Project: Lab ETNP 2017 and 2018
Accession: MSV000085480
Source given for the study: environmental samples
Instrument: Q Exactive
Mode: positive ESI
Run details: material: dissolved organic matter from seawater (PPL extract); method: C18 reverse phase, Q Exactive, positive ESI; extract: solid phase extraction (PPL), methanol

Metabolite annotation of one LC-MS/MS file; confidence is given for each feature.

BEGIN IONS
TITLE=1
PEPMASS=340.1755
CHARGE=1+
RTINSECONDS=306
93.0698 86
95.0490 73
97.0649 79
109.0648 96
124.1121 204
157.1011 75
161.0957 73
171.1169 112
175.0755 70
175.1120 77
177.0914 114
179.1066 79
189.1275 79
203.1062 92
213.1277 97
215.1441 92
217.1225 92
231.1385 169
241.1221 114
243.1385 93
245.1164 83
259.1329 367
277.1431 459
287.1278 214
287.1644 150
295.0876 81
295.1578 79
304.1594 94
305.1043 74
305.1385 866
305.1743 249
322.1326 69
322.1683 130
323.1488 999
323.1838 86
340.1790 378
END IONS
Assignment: Composition C17H26NO6+; not identified further.
Peak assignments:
340.1790 = C17H26NO6+ (precursor)
323.1488 = C17H23O6+ (NH3 lost)
305.1385 = C17H21O5+ (H2O + NH3 lost)
287.1278 = C17H19O4+ (2 H2O + NH3 lost)
277.1431 = C16H21O4+ (CH5NO2 lost)
259.1329 = C16H19O3+ (CH7NO3 lost)
245.1164 = C15H17O3+ (C2H9NO3 lost)
243.1385 = C16H19O2+ (CH7NO4 lost)
241.1221 = C16H17O2+ (CH9NO4 lost)
231.1385 = C15H19O2+
217.1225 = C14H17O2+
215.1441 = C15H19O+
213.1277 = C15H17O+
203.1062 = C13H15O2+
189.1275 = C13H17O+
179.1066 = C11H15O2+
177.0914 = C11H13O2+
175.1120 = C12H15O+
175.0755 = C11H11O2+
171.1169 = C13H15+
161.0957 = C11H13O+
157.1011 = C12H13+
109.0648 = C7H9O+
97.0649 = C6H9O+
95.0490 = C6H7O+
93.0698 = C7H9+

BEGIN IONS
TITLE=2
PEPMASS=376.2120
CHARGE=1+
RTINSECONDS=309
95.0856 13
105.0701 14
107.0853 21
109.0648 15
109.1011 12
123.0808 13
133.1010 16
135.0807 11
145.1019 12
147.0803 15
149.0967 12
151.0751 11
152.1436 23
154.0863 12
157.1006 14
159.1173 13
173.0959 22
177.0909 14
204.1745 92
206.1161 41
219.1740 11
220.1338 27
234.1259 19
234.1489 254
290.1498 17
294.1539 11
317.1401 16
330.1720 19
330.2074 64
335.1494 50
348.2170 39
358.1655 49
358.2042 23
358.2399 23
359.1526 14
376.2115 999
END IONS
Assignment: C21H30NO5+; most likely C21H29NO5 as [M+H]+. No structure assigned.
Ranked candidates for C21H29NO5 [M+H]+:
CCC1C2C(CCCN3C(C4CCC(=O)O4)CCC23)OC12C=C(C)C(=O)O2 31%
CCCCC12C3CC4C5C(C)C(C6OC(=O)C(C)=C6O)OC5(O3)C1CCN42 (in silico) 3%
none of these 66%
Peak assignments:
376.2115 = C21H30NO5+ (precursor)
348.2170 = C20H30NO4+ (CO lost)
330.2074 = C20H28NO3+ (CH2O2 lost)
234.1489 = C14H20NO2+
220.1338 = C13H18NO2+
219.1740 = C15H23O+
204.1745 = C14H22N+
177.0909 = C11H13O2+
173.0959 = C12H13O+
159.1173 = C12H15+
157.1006 = C12H13+
154.0863 = C8H12NO2+
152.1436 = C10H18N+
151.0751 = C9H11O2+
149.0967 = C10H13O+
147.0803 = C10H11O+
145.1019 = C11H13+
135.0807 = C9H11O+
133.1010 = C10H13+
123.0808 = C8H11O+
109.1011 = C8H13+
109.0648 = C7H9O+
107.0853 = C8H11+
105.0701 = C8H9+
95.0856 = C7H11+

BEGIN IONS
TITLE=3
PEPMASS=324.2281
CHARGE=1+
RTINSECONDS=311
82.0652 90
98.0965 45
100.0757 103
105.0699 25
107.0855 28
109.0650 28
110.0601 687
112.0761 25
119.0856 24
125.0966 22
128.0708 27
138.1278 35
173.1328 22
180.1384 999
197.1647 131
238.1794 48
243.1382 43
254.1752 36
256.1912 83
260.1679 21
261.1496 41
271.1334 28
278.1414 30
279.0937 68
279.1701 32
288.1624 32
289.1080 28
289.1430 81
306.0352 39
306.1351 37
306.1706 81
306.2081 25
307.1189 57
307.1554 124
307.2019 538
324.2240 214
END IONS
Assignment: Composition C17H30N3O3+; not identified further.
Peak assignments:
307.2019 = C17H27N2O3+ (NH3 lost)
256.1912 = C14H26NO3+ (C3H4N2 lost)
238.1794 = C14H24NO2+ (C3H6N2O lost)
197.1647 = C11H21N2O+
180.1384 = C11H18NO+
110.0601 = C6H8NO+
100.0757 = C5H10NO+
98.0965 = C6H12N+
82.0652 = C5H8N+

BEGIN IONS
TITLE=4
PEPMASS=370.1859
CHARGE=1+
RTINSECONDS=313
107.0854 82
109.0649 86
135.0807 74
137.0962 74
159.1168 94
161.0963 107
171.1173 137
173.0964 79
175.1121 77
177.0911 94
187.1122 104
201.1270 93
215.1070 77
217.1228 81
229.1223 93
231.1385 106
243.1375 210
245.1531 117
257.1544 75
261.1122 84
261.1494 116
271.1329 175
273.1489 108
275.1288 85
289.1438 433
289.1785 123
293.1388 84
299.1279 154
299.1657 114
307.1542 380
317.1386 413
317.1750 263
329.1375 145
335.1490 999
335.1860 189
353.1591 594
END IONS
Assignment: C18H28NO7+; most likely C18H24O7 as [M+NH4]+. No structure assigned.
Peak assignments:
353.1591 = C18H25O7+ (NH3 lost)
335.1490 = C18H23O6+ (H2O + NH3 lost)
317.1386 = C18H21O5+ (2 H2O + NH3 lost)
307.1542 = C17H23O5+ (CH5NO2 lost)
299.1279 = C18H19O4+ (H9NO3 lost)
293.1388 = C16H21O5+ (C2H7NO2 lost)
289.1438 = C17H21O4+ (CH7NO3 lost)
275.1288 = C16H19O4+ (C2H9NO3 lost)
273.1489 = C17H21O3+ (CH7NO4 lost)
271.1329 = C17H19O3+ (CH9NO4 lost)
261.1494 = C16H21O3+
261.1122 = C15H17O4+
257.1544 = C17H21O2+
245.1531 = C16H21O2+
243.1375 = C16H19O2+
231.1385 = C15H19O2+
229.1223 = C15H17O2+
217.1228 = C14H17O2+
201.1270 = C14H17O+
187.1122 = C13H15O+
177.0911 = C11H13O2+
175.1121 = C12H15O+
173.0964 = C12H13O+
171.1173 = C13H15+
161.0963 = C11H13O+
159.1168 = C12H15+
137.0962 = C9H13O+
135.0807 = C9H11O+
109.0649 = C7H9O+
107.0854 = C8H11+

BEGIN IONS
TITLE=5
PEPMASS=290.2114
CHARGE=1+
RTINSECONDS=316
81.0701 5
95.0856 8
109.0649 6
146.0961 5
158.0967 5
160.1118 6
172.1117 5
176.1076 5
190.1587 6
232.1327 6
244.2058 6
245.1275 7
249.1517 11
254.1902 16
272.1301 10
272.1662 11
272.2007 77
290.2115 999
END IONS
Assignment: Composition C18H28NO2+; not identified further.
Peak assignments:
290.2115 = C18H28NO2+ (precursor)
272.2007 = C18H26NO+ (H2O lost)
254.1902 = C18H24N+ (2 H2O lost)
244.2058 = C17H26N+ (CH2O2 lost)
232.1327 = C14H18NO2+ (C4H10 lost)
190.1587 = C13H20N+
176.1076 = C11H14NO+
172.1117 = C12H14N+
160.1118 = C11H14N+
158.0967 = C11H12N+
146.0961 = C10H12N+
109.0649 = C7H9O+
95.0856 = C7H11+
81.0701 = C6H9+

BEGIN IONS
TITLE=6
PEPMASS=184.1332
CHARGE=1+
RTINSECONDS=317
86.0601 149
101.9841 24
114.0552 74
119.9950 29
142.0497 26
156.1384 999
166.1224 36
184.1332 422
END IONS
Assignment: Composition C10H18NO2+; not identified further.
Peak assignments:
184.1332 = C10H18NO2+ (precursor)
156.1384 = C9H18NO+ (CO lost)
114.0552 = C5H8NO2+ (C5H10 lost)
86.0601 = C4H8NO+ (C6H10O lost)

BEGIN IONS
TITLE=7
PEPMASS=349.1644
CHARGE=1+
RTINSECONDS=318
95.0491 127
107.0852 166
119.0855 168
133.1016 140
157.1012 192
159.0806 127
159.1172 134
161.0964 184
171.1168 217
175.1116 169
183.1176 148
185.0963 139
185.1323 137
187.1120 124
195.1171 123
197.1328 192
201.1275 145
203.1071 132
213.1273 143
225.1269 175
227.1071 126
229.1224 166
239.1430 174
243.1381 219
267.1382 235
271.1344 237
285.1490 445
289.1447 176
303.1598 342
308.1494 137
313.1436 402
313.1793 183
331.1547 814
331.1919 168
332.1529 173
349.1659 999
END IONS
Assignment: Composition C19H25O6+; not identified further.
Peak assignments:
349.1659 = C19H25O6+ (precursor)
331.1547 = C19H23O5+ (H2O lost)
313.1436 = C19H21O4+ (2 H2O lost)
303.1598 = C18H23O4+ (CH2O2 lost)
285.1490 = C18H21O3+ (CH2O2 + H2O lost)
267.1382 = C18H19O2+ (CH6O4 lost)
243.1381 = C16H19O2+
239.1430 = C17H19O+
229.1224 = C15H17O2+
227.1071 = C15H15O2+
225.1269 = C16H17O+
213.1273 = C15H17O+
203.1071 = C13H15O2+
201.1275 = C14H17O+
197.1328 = C15H17+
195.1171 = C15H15+
187.1120 = C13H15O+
185.1323 = C14H17+
185.0963 = C13H13O+
183.1176 = C14H15+
175.1116 = C12H15O+
171.1168 = C13H15+
161.0964 = C11H13O+
159.1172 = C12H15+
159.0806 = C11H11O+
157.1012 = C12H13+
133.1016 = C10H13+
119.0855 = C9H11+
107.0852 = C8H11+
95.0491 = C6H7O+

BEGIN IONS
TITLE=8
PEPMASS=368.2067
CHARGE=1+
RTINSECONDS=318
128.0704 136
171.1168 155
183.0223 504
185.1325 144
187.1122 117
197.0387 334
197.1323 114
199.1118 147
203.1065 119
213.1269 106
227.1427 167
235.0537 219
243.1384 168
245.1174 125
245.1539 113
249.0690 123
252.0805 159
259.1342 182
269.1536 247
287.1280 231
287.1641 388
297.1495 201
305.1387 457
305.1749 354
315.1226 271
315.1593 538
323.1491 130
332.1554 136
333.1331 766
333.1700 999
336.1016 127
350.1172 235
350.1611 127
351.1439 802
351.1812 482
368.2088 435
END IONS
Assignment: C19H30NO6+; most likely C19H26O6 as [M+NH4]+. No structure assigned.
Peak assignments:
368.2088 = C19H30NO6+ (precursor)
351.1812 = C19H27O6+ (NH3 lost)
333.1700 = C19H25O5+ (H2O + NH3 lost)
323.1491 = C17H23O6+ (C2H7N lost)
315.1593 = C19H23O4+ (2 H2O + NH3 lost)
305.1749 = C18H25O4+ (CH5NO2 lost)
305.1387 = C17H21O5+ (C2H9NO lost)
297.1495 = C19H21O3+ (H9NO3 lost)
287.1641 = C18H23O3+ (CH7NO3 lost)
287.1280 = C17H19O4+ (C2H11NO2 lost)
269.1536 = C18H21O2+ (CH9NO4 lost)
245.1539 = C16H21O2+
243.1384 = C16H19O2+
227.1427 = C16H19O+
203.1065 = C13H15O2+
199.1118 = C14H15O+
197.1323 = C15H17+
187.1122 = C13H15O+
185.1325 = C14H17+
171.1168 = C13H15+

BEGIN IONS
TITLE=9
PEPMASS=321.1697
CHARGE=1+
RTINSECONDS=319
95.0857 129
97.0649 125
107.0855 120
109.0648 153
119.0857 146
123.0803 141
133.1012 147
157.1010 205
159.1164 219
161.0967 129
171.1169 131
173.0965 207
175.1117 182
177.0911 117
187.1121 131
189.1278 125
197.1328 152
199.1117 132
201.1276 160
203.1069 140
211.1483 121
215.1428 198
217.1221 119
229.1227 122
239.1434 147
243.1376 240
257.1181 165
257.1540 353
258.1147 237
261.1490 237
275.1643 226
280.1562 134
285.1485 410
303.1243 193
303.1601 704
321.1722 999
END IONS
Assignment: No confident match or formula.

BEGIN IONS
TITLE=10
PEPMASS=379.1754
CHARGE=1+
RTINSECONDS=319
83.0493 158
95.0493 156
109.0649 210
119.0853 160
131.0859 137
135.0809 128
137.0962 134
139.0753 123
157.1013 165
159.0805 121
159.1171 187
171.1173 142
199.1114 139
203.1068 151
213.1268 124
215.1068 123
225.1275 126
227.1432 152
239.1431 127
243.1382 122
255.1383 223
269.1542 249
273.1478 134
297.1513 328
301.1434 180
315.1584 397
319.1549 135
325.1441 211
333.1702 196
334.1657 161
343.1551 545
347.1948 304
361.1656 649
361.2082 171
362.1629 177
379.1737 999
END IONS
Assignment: Composition C20H27O7+; not identified further.
Peak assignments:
379.1737 = C20H27O7+ (precursor)
361.1656 = C20H25O6+ (H2O lost)
343.1551 = C20H23O5+ (2 H2O lost)
333.1702 = C19H25O5+ (CH2O2 lost)
325.1441 = C20H21O4+ (3 H2O lost)
319.1549 = C18H23O5+ (C2H4O2 lost)
315.1584 = C19H23O4+ (CH2O2 + H2O lost)
301.1434 = C18H21O4+ (C2H6O3 lost)
273.1478 = C17H21O3+
269.1542 = C18H21O2+
255.1383 = C17H19O2+
243.1382 = C16H19O2+
239.1431 = C17H19O+
227.1432 = C16H19O+
225.1275 = C16H17O+
215.1068 = C14H15O2+
213.1268 = C15H17O+
203.1068 = C13H15O2+
199.1114 = C14H15O+
171.1173 = C13H15+
159.1171 = C12H15+
159.0805 = C11H11O+
157.1013 = C12H13+
139.0753 = C8H11O2+
137.0962 = C9H13O+
135.0809 = C9H11O+
131.0859 = C10H11+
119.0853 = C9H11+
109.0649 = C7H9O+
95.0493 = C6H7O+
83.0493 = C5H7O+

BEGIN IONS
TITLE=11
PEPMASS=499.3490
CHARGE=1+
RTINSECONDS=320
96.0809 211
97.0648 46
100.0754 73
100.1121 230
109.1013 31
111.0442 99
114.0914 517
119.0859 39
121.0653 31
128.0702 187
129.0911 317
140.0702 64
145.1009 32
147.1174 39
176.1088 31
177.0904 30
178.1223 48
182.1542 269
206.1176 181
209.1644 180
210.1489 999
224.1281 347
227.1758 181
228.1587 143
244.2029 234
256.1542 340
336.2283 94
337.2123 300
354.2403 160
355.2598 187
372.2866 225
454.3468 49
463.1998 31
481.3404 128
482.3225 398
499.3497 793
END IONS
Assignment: C25H47N4O6+; most likely C25H46N4O6 as [M+H]+. No structure assigned. Class: Fatty Acyls.
Peak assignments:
499.3497 = C25H47N4O6+ (precursor)
482.3225 = C25H44N3O6+ (NH3 lost)
481.3404 = C25H45N4O5+ (H2O lost)
372.2866 = C19H38N3O4+
355.2598 = C19H35N2O4+
354.2403 = C20H34O5+•
337.2123 = C18H29N2O4+
336.2283 = C18H30N3O3+
256.1542 = C13H22NO4+
244.2029 = C12H26N3O2+
228.1587 = C12H22NO3+
227.1758 = C12H23N2O2+
224.1281 = C12H18NO3+
210.1489 = C12H20NO2+
209.1644 = C12H21N2O+
206.1176 = C12H16NO2+
182.1542 = C11H20NO+
178.1223 = C11H16NO+
140.0702 = C7H10NO2+
129.0911 = C7H13O2+
128.0702 = C6H10NO2+
114.0914 = C6H12NO+
111.0442 = C6H7O2+
100.1121 = C6H14N+
100.0754 = C5H10NO+
97.0648 = C6H9O+
96.0809 = C6H10N+

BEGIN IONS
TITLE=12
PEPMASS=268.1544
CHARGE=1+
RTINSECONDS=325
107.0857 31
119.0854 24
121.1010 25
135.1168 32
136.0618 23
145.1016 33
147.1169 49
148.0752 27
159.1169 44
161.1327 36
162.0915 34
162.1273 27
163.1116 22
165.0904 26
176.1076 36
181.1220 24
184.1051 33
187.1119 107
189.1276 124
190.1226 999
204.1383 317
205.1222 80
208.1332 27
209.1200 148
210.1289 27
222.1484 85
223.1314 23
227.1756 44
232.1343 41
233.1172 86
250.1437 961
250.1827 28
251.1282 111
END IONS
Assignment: C14H22NO4+; most likely C14H21NO4 as [M+H]+. No structure assigned.
Peak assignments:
251.1282 = C14H19O4+ (NH3 lost)
250.1437 = C14H20NO3+ (H2O lost)
233.1172 = C14H17O3+ (H2O + NH3 lost)
232.1343 = C14H18NO2+ (2 H2O lost)
222.1484 = C13H20NO2+ (CH2O2 lost)
205.1222 = C13H17O2+ (CH5NO2 lost)
204.1383 = C13H18NO+ (CH2O2 + H2O lost)
190.1226 = C12H16NO+ (C2H6O3 lost)
189.1276 = C13H17O+ (CH5NO3 lost)
187.1119 = C13H15O+ (CH7NO3 lost)
159.1169 = C12H15+
147.1169 = C11H15+
